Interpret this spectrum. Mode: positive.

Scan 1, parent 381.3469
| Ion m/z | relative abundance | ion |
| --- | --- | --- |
| 318.279 | 999 | C21H36NO+ |
| 363.336 | 833 | C23H43N2O+ |
| 319.282 | 295 |  |
| 364.339 | 287 |  |
| 320.292 | 81 |  |
| 365.346 | 51 |  |
| 86.097 | 39 |  |
| 95.086 | 34 |  |
| 81.070 | 32 |  |
| 93.070 | 31 |  |
Which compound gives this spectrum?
Level 4: C23H45N2O2+. It comes off at 268 s.

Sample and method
Source given for the study: environmental samples
MS platform: Q Exactive
Setting: roommates apartment
Material: surface swab
Extract: 50% ethanol swab
Dataset: MS Human Habitat Group 4
